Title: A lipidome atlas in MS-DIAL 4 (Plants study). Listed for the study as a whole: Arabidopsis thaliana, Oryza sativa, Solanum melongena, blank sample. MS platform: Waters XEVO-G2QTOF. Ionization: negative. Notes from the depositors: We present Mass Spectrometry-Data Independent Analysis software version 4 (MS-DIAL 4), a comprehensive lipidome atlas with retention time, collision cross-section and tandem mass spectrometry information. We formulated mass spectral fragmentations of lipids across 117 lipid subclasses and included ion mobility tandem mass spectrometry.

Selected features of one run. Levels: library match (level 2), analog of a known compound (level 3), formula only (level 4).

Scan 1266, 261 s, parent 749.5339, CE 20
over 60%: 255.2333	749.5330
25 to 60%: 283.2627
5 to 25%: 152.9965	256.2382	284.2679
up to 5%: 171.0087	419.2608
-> Head-group and chain ions give phosphatidylglycerol (or its isomer BMP): PG 16:0_18:0, C40H79O10P, [M-H]-.
Fragment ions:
152.9965 = C3H6O5P-
255.2333 = C16H31O2-
283.2627 = C18H35O2-
749.5330 = precursor

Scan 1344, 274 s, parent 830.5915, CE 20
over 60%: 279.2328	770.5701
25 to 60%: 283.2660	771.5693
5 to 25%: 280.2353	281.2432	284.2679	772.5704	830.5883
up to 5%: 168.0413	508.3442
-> Level 3: PC 18:0_18:2 | C44H84NO8P | [M+HCOO]-.
Fragment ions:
279.2328 = C18H31O2-
283.2660 = C18H35O2-
770.5701 = C43H81NO8P- (loss of C2H4O2)
830.5883 = precursor

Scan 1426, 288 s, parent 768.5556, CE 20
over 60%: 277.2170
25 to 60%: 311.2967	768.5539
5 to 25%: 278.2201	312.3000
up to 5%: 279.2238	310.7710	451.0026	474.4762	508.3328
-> Ion C43H79NO8P-, likely [M-H]- of C43H80NO8P; structure open. Class: Glycerophospholipids.
Fragment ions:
277.2170 = C18H29O2-
311.2967 = C20H39O2-
768.5539 = precursor

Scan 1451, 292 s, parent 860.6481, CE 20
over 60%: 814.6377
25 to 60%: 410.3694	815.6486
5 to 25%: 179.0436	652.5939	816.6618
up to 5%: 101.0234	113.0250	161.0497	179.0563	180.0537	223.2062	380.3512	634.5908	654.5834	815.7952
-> Composition C47H90NO12-; not identified further. Class: Sphingolipids.
Fragment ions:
814.6377 = C46H88NO10- (loss of CH2O2)
816.6618 = C46H90NO10- (loss of CO2)

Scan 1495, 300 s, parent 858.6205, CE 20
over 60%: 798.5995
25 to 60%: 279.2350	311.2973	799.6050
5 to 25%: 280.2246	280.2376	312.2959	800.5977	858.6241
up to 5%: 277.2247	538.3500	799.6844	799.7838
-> Fragments are those of a phosphatidylcholine. Mass fits PC 18:2_20:0, C46H88NO8P, as [M+HCOO]-.
Fragment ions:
311.2973 = C20H39O2-
798.5995 = C45H85NO8P- (loss of C2H4O2)
858.6241 = precursor

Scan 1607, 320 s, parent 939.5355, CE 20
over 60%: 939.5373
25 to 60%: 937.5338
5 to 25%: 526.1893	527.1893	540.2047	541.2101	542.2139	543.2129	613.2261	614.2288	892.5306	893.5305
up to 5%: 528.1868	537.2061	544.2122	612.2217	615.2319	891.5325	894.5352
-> No annotation.

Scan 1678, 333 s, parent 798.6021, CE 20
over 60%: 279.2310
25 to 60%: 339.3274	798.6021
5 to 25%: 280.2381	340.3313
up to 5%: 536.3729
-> Lipid PE 18:2_22:0 (C45H86NO8P, [M-H]-), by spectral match. Chain lengths come from the fragments; sn-positions and double-bond positions are open.
Fragment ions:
339.3274 = C22H43O2-
536.3729 = C27H55NO7P-
798.6021 = precursor

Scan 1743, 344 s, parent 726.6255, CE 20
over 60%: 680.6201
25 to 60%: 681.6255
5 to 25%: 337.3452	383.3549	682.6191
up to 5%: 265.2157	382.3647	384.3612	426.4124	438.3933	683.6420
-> Composition C43H84NO7-; not identified further.
Fragment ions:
383.3549 = C24H47O3-
438.3933 = C27H52NO3-
680.6201 = C42H82NO5- (loss of CH2O2)

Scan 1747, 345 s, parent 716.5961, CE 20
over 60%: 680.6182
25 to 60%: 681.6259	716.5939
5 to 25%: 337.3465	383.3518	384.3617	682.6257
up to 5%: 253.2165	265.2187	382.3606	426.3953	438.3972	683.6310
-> Ion C42H83ClNO5-, likely [M+Cl]- of C42H83NO5; structure open.
Fragment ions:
253.2165 = C16H29O2-
337.3465 = C23H45O-
383.3518 = C24H47O3-
384.3617 = C27H46N-
680.6182 = C42H82NO5- (loss of HCl)
716.5939 = precursor

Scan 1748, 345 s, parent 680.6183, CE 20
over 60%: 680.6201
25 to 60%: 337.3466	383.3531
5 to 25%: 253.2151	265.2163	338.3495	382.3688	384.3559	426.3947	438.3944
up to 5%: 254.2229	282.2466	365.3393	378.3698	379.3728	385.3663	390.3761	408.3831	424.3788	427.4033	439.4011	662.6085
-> Composition C42H82NO5-; not identified further.
Fragment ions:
265.2163 = C17H29O2-
337.3466 = C23H45O-
382.3688 = C24H48NO2-
383.3531 = C24H47O3-
390.3761 = C26H48NO-
408.3831 = C26H50NO2-
424.3788 = C26H50NO3-
426.3947 = C26H52NO3-
438.3944 = C27H52NO3-
662.6085 = C42H80NO4- (loss of H2O)
680.6201 = precursor

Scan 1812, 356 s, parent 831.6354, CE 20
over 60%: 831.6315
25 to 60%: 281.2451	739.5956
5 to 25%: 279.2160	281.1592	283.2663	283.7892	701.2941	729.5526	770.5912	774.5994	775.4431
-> Unknown.

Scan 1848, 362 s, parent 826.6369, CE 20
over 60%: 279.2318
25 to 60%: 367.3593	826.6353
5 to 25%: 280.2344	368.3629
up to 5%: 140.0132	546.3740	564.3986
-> Fragments are those of a phosphatidylethanolamine. Mass fits PE 18:2_24:0, C47H90NO8P, as [M-H]-.
Fragment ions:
279.2318 = C18H31O2-
367.3593 = C24H47O2-
826.6353 = precursor

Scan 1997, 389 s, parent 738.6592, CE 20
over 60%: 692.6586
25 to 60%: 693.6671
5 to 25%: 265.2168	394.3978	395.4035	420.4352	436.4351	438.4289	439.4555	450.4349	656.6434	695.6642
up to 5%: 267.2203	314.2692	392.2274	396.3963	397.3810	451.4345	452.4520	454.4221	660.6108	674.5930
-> Composition C45H88NO6-; not identified further.
Fragment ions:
265.2168 = C17H29O2-
438.4289 = C28H56NO2-
692.6586 = C44H86NO4- (loss of CH2O2)

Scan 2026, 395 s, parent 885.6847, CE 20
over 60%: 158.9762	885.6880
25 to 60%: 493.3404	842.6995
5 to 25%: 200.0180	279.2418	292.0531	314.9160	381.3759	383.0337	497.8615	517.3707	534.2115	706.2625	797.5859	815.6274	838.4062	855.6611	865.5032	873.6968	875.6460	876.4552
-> Unassigned.

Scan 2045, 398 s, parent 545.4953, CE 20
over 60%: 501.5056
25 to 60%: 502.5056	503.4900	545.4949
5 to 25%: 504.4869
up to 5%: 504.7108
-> Ion C36H65O3-, likely [M-H]- of C36H66O3; structure open. Class: Pyrans.
Fragment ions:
501.5056 = C35H65O- (loss of CO2)
545.4949 = precursor
Chance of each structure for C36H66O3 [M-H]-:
0.12 CCCCCCCCCCCCCCCCCCCCCCCCCCCCCCCc1cc(O)cc(=O)o1 (in silico)
0.88 not listed
